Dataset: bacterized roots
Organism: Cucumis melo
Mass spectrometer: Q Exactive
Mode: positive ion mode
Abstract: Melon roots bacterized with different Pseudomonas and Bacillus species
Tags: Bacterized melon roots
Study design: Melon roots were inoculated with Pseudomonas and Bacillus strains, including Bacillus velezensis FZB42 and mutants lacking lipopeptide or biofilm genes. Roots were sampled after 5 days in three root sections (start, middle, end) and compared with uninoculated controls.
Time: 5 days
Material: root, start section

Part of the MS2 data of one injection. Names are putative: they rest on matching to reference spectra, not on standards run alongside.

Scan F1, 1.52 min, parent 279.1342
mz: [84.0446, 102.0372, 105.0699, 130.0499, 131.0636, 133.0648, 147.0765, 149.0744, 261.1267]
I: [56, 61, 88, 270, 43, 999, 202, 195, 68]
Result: The ion is C14H19N2O4+. Confidence 0.99.
Peak formulas, by exact mass: 84.0446 C4H6NO+; 105.0699 C8H9+; 130.0499 C5H8NO3+; 133.0648 C9H9O+; 147.0765 C5H11N2O3+

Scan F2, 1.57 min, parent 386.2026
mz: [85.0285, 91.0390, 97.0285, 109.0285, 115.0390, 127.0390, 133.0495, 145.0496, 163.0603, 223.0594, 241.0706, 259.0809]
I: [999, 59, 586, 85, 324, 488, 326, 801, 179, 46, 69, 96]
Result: Ion C15H32NO10+, likely [M+NH4]+ of C15H28O10; structure open. Confidence 1.00.
Peak formulas, by exact mass: 85.0285 C4H5O2+; 91.0390 C3H7O3+; 97.0285 C5H5O2+; 109.0285 C6H5O2+; 115.0390 C5H7O3+; 127.0390 C6H7O3+; 133.0495 C5H9O4+; 145.0496 C6H9O4+; 163.0603 C6H11O5+
Structure candidates for C15H28O10 [M+NH4]+, most likely first: CCCCOC1OC(COC2OCC(O)C(O)C2O)C(O)C(O)C1O (in silico): 0.07; CCC(C)OC1OC(COC2OCC(O)C(O)C2O)C(O)C(O)C1O (in silico): 0.05; CC(C)COC1OC(COC2OCC(O)C(O)C2O)C(O)C(O)C1O (in silico): 0.04; other: 0.84

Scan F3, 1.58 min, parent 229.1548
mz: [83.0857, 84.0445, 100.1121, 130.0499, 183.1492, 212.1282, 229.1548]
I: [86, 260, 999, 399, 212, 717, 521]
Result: Ion C11H21N2O3+, likely [M+H]+ of C11H20N2O3; structure open. Confidence 0.99.
Peak formulas, by exact mass: 83.0857 C6H11+; 84.0445 C4H6NO+; 100.1121 C6H14N+; 130.0499 C5H8NO3+ loss of C6H13N; 183.1492 C10H19N2O+ loss of CH2O2; 212.1282 C11H18NO3+ loss of NH3; 229.1548 precursor
Structure candidates for C11H20N2O3 [M+H]+, most likely first: 2-amino-5-(cyclohexylamino)-5-oxopentanoic acid, NC(CCC(=O)NC1CCCCC1)C(=O)O: 0.49; other: 0.51

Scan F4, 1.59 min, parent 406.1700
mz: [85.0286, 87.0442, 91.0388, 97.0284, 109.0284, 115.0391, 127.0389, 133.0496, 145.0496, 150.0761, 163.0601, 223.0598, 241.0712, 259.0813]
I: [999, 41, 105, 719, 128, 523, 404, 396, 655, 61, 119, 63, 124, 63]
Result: Ion C17H28NO10+, likely [M+NH4]+ of C17H24O10; structure open. Confidence 0.99.
Peak formulas, by exact mass: 85.0286 C4H5O2+; 87.0442 C4H7O2+; 91.0388 C3H7O3+; 97.0284 C5H5O2+; 109.0284 C6H5O2+; 115.0391 C5H7O3+; 127.0389 C6H7O3+; 133.0496 C5H9O4+; 145.0496 C6H9O4+; 150.0761 C5H12NO4+; 163.0601 C6H11O5+; 223.0598 C11H11O5+; 241.0712 C11H13O6+; 259.0813 C11H15O7+
Structure candidates for C17H24O10 [M+NH4]+, most likely first: OC1COC(OCC2OC(Oc3ccccc3)C(O)C(O)C2O)C(O)C1O: 0.43; OCC1OC(OCC2OC(Oc3ccccc3)C(O)C(O)C2O)C(O)C1O: 0.22; OCC1(O)COC(OCC2OC(Oc3ccccc3)C(O)C(O)C2O)C1O: 0.04; other: 0.31

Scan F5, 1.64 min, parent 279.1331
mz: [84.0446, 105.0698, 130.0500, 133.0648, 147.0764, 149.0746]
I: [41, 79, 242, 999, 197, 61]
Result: Ion C14H19N2O4+, likely [M+H]+ of C14H18N2O4; structure open. Confidence 0.98.
Peak formulas, by exact mass: 84.0446 C4H6NO+; 105.0698 C8H9+; 130.0500 C5H8NO3+; 133.0648 C9H9O+; 147.0764 C5H11N2O3+
Structure candidates for C14H18N2O4 [M+H]+, most likely first: NC(=O)CCC(NCC=Cc1ccc(O)cc1)C(=O)O (in silico): 0.08; NC(CCC(=O)NC1CCOc2ccccc21)C(=O)O (in silico): 0.05; other: 0.87

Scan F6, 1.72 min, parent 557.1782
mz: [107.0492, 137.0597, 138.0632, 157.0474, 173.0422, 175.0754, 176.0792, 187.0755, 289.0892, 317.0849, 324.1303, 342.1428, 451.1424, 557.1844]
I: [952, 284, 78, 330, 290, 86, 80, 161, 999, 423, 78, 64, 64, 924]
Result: Not annotated.

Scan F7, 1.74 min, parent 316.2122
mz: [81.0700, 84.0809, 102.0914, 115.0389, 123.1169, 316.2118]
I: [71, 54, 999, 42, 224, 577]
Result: Ion C16H30NO5+, likely [M+H]+ of C16H29NO5; structure open. Confidence 0.91.
Peak formulas, by exact mass: 81.0700 C6H9+; 84.0809 C5H10N+; 102.0914 C5H12NO+; 115.0389 C5H7O3+; 123.1169 C9H15+; 316.2118 precursor
Structure candidates for C16H29NO5 [M+H]+, most likely first: COC(=O)CCC(=O)OCCN1C(C)(C)CC(O)CC1(C)C: 0.11; CC1(C)CC(OC(=O)CCCC(=O)O)CC(C)(C)N1CCO (in silico): 0.03; COC(=O)CCC(=O)OC1CC(C)(C)N(CCO)C(C)(C)C1 (in silico): 0.03; other: 0.83

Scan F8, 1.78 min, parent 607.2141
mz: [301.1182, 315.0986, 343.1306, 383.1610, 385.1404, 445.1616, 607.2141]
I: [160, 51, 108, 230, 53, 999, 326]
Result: Unassigned.

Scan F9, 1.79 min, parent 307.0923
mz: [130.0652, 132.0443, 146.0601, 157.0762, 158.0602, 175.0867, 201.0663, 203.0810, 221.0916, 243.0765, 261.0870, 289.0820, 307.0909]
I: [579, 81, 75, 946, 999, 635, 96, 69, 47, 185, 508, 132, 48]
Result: Ion C14H15N2O6+, likely [M+H]+ of C14H14N2O6; structure open. Confidence 0.98.
Peak formulas, by exact mass: 130.0652 C9H8N+; 132.0443 C8H6NO+; 146.0601 C9H8NO+; 157.0762 C10H9N2+; 158.0602 C10H8NO+; 175.0867 C10H11N2O+; 201.0663 C11H9N2O2+; 203.0810 C11H11N2O2+; 221.0916 C11H13N2O3+ loss of C3H2O3; 243.0765 C13H11N2O3+ loss of CH2O2 + H2O; 261.0870 C13H13N2O4+ loss of CH2O2; 289.0820 C14H13N2O5+ loss of H2O; 307.0909 precursor

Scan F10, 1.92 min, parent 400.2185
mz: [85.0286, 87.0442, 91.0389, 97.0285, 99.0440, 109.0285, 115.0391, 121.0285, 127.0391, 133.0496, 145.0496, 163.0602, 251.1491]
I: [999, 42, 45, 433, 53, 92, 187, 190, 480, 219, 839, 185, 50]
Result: Ion C16H34NO10+, likely [M+NH4]+ of C16H30O10; structure open. Class: Fatty Acyls. Confidence 1.00.
Peak formulas, by exact mass: 85.0286 C4H5O2+; 87.0442 C4H7O2+; 91.0389 C3H7O3+; 97.0285 C5H5O2+; 99.0440 C5H7O2+; 109.0285 C6H5O2+; 115.0391 C5H7O3+; 121.0285 C7H5O2+; 127.0391 C6H7O3+; 133.0496 C5H9O4+; 145.0496 C6H9O4+; 163.0602 C6H11O5+; 251.1491 C11H23O6+
Structure candidates for C16H30O10 [M+NH4]+, most likely first: CC(C)CCOC1OC(COC2OCC(O)C(O)C2O)C(O)C(O)C1O: 0.13; CCCCCOC1OC(COC2OCC(O)C(O)C2O)C(O)C(O)C1O (in silico): 0.07; other: 0.80

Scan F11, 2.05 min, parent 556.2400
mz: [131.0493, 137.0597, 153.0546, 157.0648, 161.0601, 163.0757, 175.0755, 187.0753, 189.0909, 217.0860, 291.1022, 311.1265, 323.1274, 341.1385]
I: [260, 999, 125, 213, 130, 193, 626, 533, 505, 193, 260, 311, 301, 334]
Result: C26H34O12, [M+NH4]+, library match (level 2). SMILES COc1cc(C(O)C2COC(c3ccc(OC4OC(CO)C(O)C(O)C4O)c(OC)c3)C2CO)ccc1O No standard was run, so an isomer is possible.
Peak formulas, by exact mass: 137.0597 C8H9O2+; 153.0546 C8H9O3+; 157.0648 C11H9O+; 163.0757 C10H11O2+; 175.0755 C11H11O2+; 187.0753 C12H11O2+; 189.0909 C12H13O2+; 217.0860 C13H13O3+; 291.1022 C19H15O3+

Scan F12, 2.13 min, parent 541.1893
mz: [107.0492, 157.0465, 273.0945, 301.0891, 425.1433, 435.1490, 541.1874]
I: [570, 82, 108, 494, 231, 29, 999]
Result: Ion C23H34NaO13+, likely [M+Na]+ of C23H34O13; structure open. Confidence 0.97.
Peak formulas, by exact mass: 107.0492 C7H7O+; 157.0465 C5H10NaO4+; 273.0945 C10H18NaO7+; 301.0891 C11H18NaO8+; 541.1874 precursor

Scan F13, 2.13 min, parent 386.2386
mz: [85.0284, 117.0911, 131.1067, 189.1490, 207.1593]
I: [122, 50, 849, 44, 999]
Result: Ion C16H36NO9+, likely [M+NH4]+ of C16H32O9; structure open. Confidence 0.99.
Peak formulas, by exact mass: 85.0284 C4H5O2+; 117.0911 C6H13O2+; 131.1067 C7H15O2+; 189.1490 C10H21O3+; 207.1593 C10H23O4+

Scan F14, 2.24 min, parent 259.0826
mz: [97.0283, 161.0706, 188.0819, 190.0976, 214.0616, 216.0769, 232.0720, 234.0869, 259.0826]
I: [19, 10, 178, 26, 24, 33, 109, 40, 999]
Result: Ion C12H11N4O3+, likely [M+H]+ of C12H10N4O3; structure open. Class: Pteridines and derivatives. Confidence 0.96.
Peak formulas, by exact mass: 97.0283 C5H5O2+; 161.0706 C9H9N2O+ loss of C3H2N2O2; 188.0819 C10H10N3O+ loss of C2HNO2; 214.0616 C11H8N3O2+ loss of CH3NO; 216.0769 C11H10N3O2+ loss of HNCO; 232.0720 C11H10N3O3+ loss of HCN; 259.0826 precursor
Structure candidates for C12H10N4O3 [M+H]+, most likely first: 8-methoxy-7-methyl-1H-benzo[g]pteridine-2,4-dione, COc1cc2nc3[nH]c(=O)[nH]c(=O)c3nc2cc1C: 0.09; 11-hydroxylumichrome, Cc1cc2nc3[nH]c(=O)[nH]c(=O)c3nc2cc1CO: 0.07; other: 0.84

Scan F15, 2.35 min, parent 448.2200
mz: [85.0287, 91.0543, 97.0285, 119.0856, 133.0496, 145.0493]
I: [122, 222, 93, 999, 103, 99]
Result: Ion C20H34NO10+, likely [M+NH4]+ of C20H30O10; structure open. Class: Organooxygen compounds. Confidence 1.00.
Peak formulas, by exact mass: 85.0287 C4H5O2+; 91.0543 C7H7+; 97.0285 C5H5O2+; 119.0856 C9H11+; 133.0496 C5H9O4+; 145.0493 C6H9O4+

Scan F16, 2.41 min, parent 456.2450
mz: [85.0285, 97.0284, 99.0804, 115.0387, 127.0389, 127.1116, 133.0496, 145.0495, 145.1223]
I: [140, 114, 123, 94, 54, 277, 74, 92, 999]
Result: Ion C19H38NO11+, likely [M+NH4]+ of C19H34O11; structure open. Confidence 0.99.
Peak formulas, by exact mass: 85.0285 C4H5O2+; 97.0284 C5H5O2+; 99.0804 C6H11O+; 115.0387 C5H7O3+; 127.0389 C6H7O3+; 127.1116 C8H15O+; 133.0496 C5H9O4+; 145.0495 C6H9O4+; 145.1223 C8H17O2+
Structure candidates for C19H34O11 [M+NH4]+, most likely first: CCCCCC(=O)CCOC1OC(COC2OCC(O)(CO)C2O)C(O)C(O)C1O (in silico): 0.09; CCCCCC(=O)CCOC1OC(CO)C(O)C(O)C1OC1OCC(O)(CO)C1O (in silico): 0.03; other: 0.88

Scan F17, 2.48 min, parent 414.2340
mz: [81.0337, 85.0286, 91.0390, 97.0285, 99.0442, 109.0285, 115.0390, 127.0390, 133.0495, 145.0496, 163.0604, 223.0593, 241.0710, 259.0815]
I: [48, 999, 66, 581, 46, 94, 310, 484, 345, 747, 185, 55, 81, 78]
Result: Ion C17H36NO10+, likely [M+NH4]+ of C17H32O10; structure open. Class: Fatty Acyls. Confidence 1.00.
Peak formulas, by exact mass: 81.0337 C5H5O+; 85.0286 C4H5O2+; 91.0390 C3H7O3+; 97.0285 C5H5O2+; 99.0442 C5H7O2+; 109.0285 C6H5O2+; 115.0390 C5H7O3+; 127.0390 C6H7O3+; 133.0495 C5H9O4+; 145.0496 C6H9O4+; 163.0604 C6H11O5+; 223.0593 C11H11O5+
Structure candidates for C17H32O10 [M+NH4]+, most likely first: hexyl 6-O-pentopyranosylhexopyranoside, CCCCCCOC1OC(COC2OCC(O)C(O)C2O)C(O)C(O)C1O: 0.42; 1-Hexanol arabinosylglucoside, CCCCCCOC1OC(COC2OC(CO)C(O)C2O)C(O)C(O)C1O: 0.09; other: 0.49

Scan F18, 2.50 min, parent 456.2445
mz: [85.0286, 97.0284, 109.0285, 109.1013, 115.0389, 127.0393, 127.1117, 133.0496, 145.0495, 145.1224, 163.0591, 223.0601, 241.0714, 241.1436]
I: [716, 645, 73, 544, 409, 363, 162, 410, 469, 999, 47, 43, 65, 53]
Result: Ion C19H38NO11+, likely [M+NH4]+ of C19H34O11; structure open. Confidence 0.95.
Peak formulas, by exact mass: 85.0286 C4H5O2+; 97.0284 C5H5O2+; 109.0285 C6H5O2+; 109.1013 C8H13+; 115.0389 C5H7O3+; 127.0393 C6H7O3+; 127.1117 C8H15O+; 133.0496 C5H9O4+; 145.0495 C6H9O4+; 145.1224 C8H17O2+; 223.0601 C11H11O5+; 241.0714 C11H13O6+; 241.1436 C13H21O4+

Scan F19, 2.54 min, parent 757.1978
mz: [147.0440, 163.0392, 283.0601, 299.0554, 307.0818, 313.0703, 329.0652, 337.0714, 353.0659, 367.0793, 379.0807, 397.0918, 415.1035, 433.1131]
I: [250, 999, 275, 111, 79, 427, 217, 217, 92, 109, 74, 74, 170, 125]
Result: Ion C36H37O18+, likely [M+H]+ of C36H36O18; structure open. Confidence 0.97.
Peak formulas, by exact mass: 147.0440 C9H7O2+; 163.0392 C9H7O3+; 283.0601 C16H11O5+; 299.0554 C16H11O6+; 307.0818 C15H15O7+; 313.0703 C17H13O6+; 329.0652 C17H13O7+; 337.0714 C19H13O6+; 353.0659 C19H13O7+; 379.0807 C21H15O7+; 397.0918 C21H17O8+; 415.1035 C21H19O9+; 433.1131 C21H21O10+

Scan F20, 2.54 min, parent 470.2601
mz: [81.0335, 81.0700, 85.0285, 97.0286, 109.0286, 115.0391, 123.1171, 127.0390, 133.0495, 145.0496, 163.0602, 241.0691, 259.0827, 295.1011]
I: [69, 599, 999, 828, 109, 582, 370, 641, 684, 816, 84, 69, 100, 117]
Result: Ion C20H40NO11+, likely [M+NH4]+ of C20H36O11; structure open. Confidence 0.95.
Peak formulas, by exact mass: 81.0335 C5H5O+; 81.0700 C6H9+; 85.0285 C4H5O2+; 97.0286 C5H5O2+; 109.0286 C6H5O2+; 115.0391 C5H7O3+; 123.1171 C9H15+; 127.0390 C6H7O3+; 133.0495 C5H9O4+; 145.0496 C6H9O4+; 163.0602 C6H11O5+

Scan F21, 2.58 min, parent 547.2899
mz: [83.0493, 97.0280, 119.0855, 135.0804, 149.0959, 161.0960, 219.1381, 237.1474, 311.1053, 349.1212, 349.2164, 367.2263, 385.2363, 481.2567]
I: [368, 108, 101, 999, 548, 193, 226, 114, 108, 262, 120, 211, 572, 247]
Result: The ion is C30H43O9+. Confidence 0.97.
Peak formulas, by exact mass: 83.0493 C5H7O+; 97.0280 C5H5O2+; 119.0855 C9H11+; 135.0804 C9H11O+; 149.0959 C10H13O+; 161.0960 C11H13O+; 219.1381 C14H19O2+; 349.2164 C24H29O2+; 367.2263 C24H31O3+; 385.2363 C24H33O4+; 481.2567 C29H37O6+ loss of CH6O3
Structure candidates for C30H44O10 [M+H-H2O]+, most likely first: CC(=O)C1C(O)CC2(C)C3CC=C4C(CC(OC5OC(CO)C(O)C(O)C5O)C(=O)C4(C)C)C3(C)C(=O)CC12C: 0.25; other: 0.75

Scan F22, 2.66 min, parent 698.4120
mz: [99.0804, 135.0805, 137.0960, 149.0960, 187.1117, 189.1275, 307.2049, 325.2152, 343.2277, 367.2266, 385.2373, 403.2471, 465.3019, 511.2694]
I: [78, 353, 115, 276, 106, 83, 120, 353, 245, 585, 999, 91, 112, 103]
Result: Ion C36H60NO12+, likely [M+NH4]+ of C36H56O12; structure open. Class: Steroids and steroid derivatives. Confidence 0.95.
Peak formulas, by exact mass: 99.0804 C6H11O+; 135.0805 C9H11O+; 137.0960 C9H13O+; 149.0960 C10H13O+; 187.1117 C13H15O+; 189.1275 C13H17O+; 307.2049 C22H27O+; 325.2152 C22H29O2+; 343.2277 C22H31O3+; 367.2266 C24H31O3+; 385.2373 C24H33O4+; 403.2471 C24H35O5+
Structure candidates for C36H56O12 [M+NH4]+, most likely first: CC(C)(O)C=CC(O)C(C)(O)C1C(O)CC2(C)C3CC=C4C(CC(OC5OC(CO)C(O)C(O)C5O)C(=O)C4(C)C)C3(C)C(=O)CC12C (in silico): 0.11; other: 0.89

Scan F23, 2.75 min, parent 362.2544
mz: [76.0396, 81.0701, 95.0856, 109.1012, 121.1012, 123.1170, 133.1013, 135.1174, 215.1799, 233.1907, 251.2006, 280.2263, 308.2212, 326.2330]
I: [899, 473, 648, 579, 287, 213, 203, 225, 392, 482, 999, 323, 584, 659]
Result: Ion C18H36NO6+, likely [M+H]+ of C18H35NO6; structure open. Class: Carboxylic acids and derivatives. Confidence 0.99.
Peak formulas, by exact mass: 76.0396 C2H6NO2+; 81.0701 C6H9+; 95.0856 C7H11+; 109.1012 C8H13+; 121.1012 C9H13+; 123.1170 C9H15+; 133.1013 C10H13+; 135.1174 C10H15+; 215.1799 C16H23+; 233.1907 C16H25O+; 251.2006 C16H27O2+; 280.2263 C17H30NO2+ loss of CH6O4; 308.2212 C18H30NO3+ loss of 3 H2O; 326.2330 C18H32NO4+ loss of 2 H2O
Structure candidates for C18H35NO6 [M+H]+, most likely first: O=C(O)CNC(=O)CCCCCCCC(O)C(O)CCCCCCO (in silico): 0.16; other: 0.84

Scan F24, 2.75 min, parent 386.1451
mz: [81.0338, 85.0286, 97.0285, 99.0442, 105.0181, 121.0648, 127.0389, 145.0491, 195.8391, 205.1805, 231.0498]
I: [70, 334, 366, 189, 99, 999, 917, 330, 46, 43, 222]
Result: Ion C17H24NO9+, likely [M+NH4]+ of C17H20O9; structure open. Confidence 0.95.
Peak formulas, by exact mass: 81.0338 C5H5O+; 85.0286 C4H5O2+; 97.0285 C5H5O2+; 99.0442 C5H7O2+; 105.0181 C3H5O4+; 121.0648 C8H9O+; 127.0389 C6H7O3+; 145.0491 C6H9O4+; 231.0498 C9H11O7+
Structure candidates for C17H20O9 [M+NH4]+, most likely first: C=Cc1ccc(OC2OC(COC(=O)CC(=O)O)C(O)C(O)C2O)cc1 (in silico): 0.22; other: 0.78

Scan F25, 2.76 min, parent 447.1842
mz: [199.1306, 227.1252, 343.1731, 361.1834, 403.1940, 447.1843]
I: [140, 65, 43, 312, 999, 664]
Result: Ion C18H32NaO11+, likely [M+Na]+ of C18H32O11; structure open. Confidence 0.95.
Peak formulas, by exact mass: 199.1306 C9H20NaO3+; 227.1252 C10H20NaO4+; 343.1731 C15H28NaO7+; 361.1834 C15H30NaO8+ loss of C3H2O3; 403.1940 C17H32NaO9+ loss of CO2; 447.1843 precursor

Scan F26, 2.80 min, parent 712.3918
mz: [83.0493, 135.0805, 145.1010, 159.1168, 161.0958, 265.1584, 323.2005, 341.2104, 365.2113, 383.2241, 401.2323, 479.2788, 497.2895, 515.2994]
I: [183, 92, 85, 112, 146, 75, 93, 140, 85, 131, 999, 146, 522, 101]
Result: Ion C36H58NO13+, likely [M+NH4]+ of C36H54O13; structure open. Confidence 0.96.
Peak formulas, by exact mass: 83.0493 C5H7O+; 135.0805 C9H11O+; 145.1010 C11H13+; 159.1168 C12H15+; 161.0958 C11H13O+; 265.1584 C19H21O+; 323.2005 C22H27O2+; 341.2104 C22H29O3+; 365.2113 C24H29O3+; 383.2241 C27H29NO+•; 401.2323 C24H33O5+; 515.2994 C30H43O7+

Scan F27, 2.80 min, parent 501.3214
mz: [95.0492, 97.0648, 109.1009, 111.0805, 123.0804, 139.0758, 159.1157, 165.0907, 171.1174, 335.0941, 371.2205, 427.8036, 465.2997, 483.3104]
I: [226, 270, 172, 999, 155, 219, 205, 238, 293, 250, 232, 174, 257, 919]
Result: The ion is C30H45O6+. Confidence 1.00.
Peak formulas, by exact mass: 95.0492 C6H7O+; 97.0648 C6H9O+; 109.1009 C8H13+; 111.0805 C7H11O+; 123.0804 C8H11O+; 139.0758 C8H11O2+; 165.0907 C10H13O2+; 171.1174 C13H15+; 371.2205 C23H31O4+; 465.2997 C30H41O4+ loss of 2 H2O; 483.3104 C30H43O5+ loss of H2O

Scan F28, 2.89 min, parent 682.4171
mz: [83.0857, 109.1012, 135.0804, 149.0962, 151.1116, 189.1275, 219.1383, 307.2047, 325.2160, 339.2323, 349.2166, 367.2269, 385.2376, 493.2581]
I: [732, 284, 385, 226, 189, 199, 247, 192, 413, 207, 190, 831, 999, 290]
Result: Ion C36H60NO11+, likely [M+NH4]+ of C36H56O11; structure open. Confidence 0.96.
Peak formulas, by exact mass: 83.0857 C6H11+; 109.1012 C8H13+; 135.0804 C9H11O+; 149.0962 C10H13O+; 151.1116 C10H15O+; 189.1275 C13H17O+; 219.1383 C14H19O2+; 307.2047 C22H27O+; 325.2160 C22H29O2+; 339.2323 C23H31O2+; 349.2166 C24H29O2+; 367.2269 C24H31O3+; 385.2376 C24H33O4+

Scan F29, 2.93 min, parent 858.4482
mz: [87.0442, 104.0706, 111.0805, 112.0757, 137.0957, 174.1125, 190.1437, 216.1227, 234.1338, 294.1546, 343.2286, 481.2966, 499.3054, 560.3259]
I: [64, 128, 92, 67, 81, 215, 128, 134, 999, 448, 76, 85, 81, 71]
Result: The ion is C42H68NO17+. Confidence 0.92.
Peak formulas, by exact mass: 87.0442 C4H7O2+; 104.0706 C4H10NO2+; 111.0805 C7H11O+; 112.0757 C6H10NO+; 137.0957 C9H13O+; 174.1125 C8H16NO3+; 190.1437 C9H20NO3+; 216.1227 C10H18NO4+; 234.1338 C10H20NO5+; 294.1546 C12H24NO7+; 481.2966 C30H41O5+; 499.3054 C30H43O6+; 560.3259 C24H50NO13+

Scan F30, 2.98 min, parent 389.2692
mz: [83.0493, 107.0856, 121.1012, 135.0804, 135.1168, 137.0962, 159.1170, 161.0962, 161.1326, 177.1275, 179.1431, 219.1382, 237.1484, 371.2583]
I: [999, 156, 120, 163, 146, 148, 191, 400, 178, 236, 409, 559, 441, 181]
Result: The ion is C24H37O4+. Confidence 0.99.
Peak formulas, by exact mass: 83.0493 C5H7O+; 107.0856 C8H11+; 121.1012 C9H13+; 135.0804 C9H11O+; 135.1168 C10H15+; 137.0962 C9H13O+; 159.1170 C12H15+; 161.0962 C11H13O+; 161.1326 C12H17+; 177.1275 C12H17O+; 179.1431 C12H19O+; 219.1382 C14H19O2+; 237.1484 C14H21O3+; 371.2583 C24H35O3+ loss of H2O

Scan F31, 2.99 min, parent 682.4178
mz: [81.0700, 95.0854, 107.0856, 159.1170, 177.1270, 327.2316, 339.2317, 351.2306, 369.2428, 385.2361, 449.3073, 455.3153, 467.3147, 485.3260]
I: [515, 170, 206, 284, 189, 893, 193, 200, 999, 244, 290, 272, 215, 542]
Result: Ion C36H60NO11+, likely [M+NH4]+ of C36H56O11; structure open. Confidence 0.98.
Peak formulas, by exact mass: 81.0700 C6H9+; 95.0854 C7H11+; 107.0856 C8H11+; 159.1170 C12H15+; 177.1270 C12H17O+; 327.2316 C22H31O2+; 339.2317 C23H31O2+; 351.2306 C24H31O2+; 369.2428 C24H33O3+; 385.2361 C24H33O4+; 455.3153 C29H43O4+; 485.3260 C30H45O5+

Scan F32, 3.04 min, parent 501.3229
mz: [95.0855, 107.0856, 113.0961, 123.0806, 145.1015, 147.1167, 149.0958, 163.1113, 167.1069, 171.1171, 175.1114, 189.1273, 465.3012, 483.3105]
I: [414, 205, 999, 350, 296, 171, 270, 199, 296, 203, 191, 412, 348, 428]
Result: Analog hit: Cucurbitacin D | CC(C)(O)C=CC(=O)C(C)(O)C1C(O)CC2(C)C3CC=C4C(CC(O)C(=O)C4(C)C)C3(C)C(=O)CC12C | [M+H-H2O]+ | delta +2.0157 | +H2. That gives C30H45O6+. The scaffold is a hypothesis.
Peak formulas, by exact mass: 95.0855 C7H11+; 107.0856 C8H11+; 113.0961 C7H13O+; 123.0806 C8H11O+; 145.1015 C11H13+; 147.1167 C11H15+; 149.0958 C10H13O+; 163.1113 C11H15O+; 167.1069 C10H15O2+; 171.1171 C13H15+; 175.1114 C12H15O+; 189.1273 C13H17O+; 465.3012 C30H41O4+ loss of 2 H2O; 483.3105 C30H43O5+ loss of H2O

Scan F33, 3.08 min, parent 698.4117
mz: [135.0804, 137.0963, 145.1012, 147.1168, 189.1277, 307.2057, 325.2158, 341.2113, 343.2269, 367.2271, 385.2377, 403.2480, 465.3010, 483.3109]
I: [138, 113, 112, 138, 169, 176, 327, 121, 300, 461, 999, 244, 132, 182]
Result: Ion C36H60NO12+, likely [M+NH4]+ of C36H56O12; structure open. Confidence 1.00.
Peak formulas, by exact mass: 135.0804 C9H11O+; 137.0963 C9H13O+; 145.1012 C11H13+; 147.1168 C11H15+; 189.1277 C13H17O+; 307.2057 C22H27O+; 325.2158 C22H29O2+; 341.2113 C22H29O3+; 343.2269 C22H31O3+; 367.2271 C24H31O3+; 385.2377 C24H33O4+; 403.2480 C24H35O5+
Structure candidates for C36H56O12 [M+NH4]+, most likely first: CC(C)(O)C=CC(O)C(C)(O)C1C(O)CC2(C)C3CC=C4C(CC(OC5OC(CO)C(O)C(O)C5O)C(=O)C4(C)C)C3(C)C(=O)CC12C (in silico): 0.11; CC1(C)C(=O)C(OC2OC(CO)C(O)C(O)C2O)CC2C1=CCC1C2(C)C(=O)CC2(C)C(C3(C)OC(C(C)(C)O)CC3O)C(O)CC12C: 0.06; CC(=CC1CC(C)(O)C2C(CC3(C)C4C(O)C=C5C(CC(OC6OC(CO)C(O)C(O)C6O)C(O)C5(C)C)C4(C)C(=O)CC23C)O1)CO: 0.04; other: 0.79
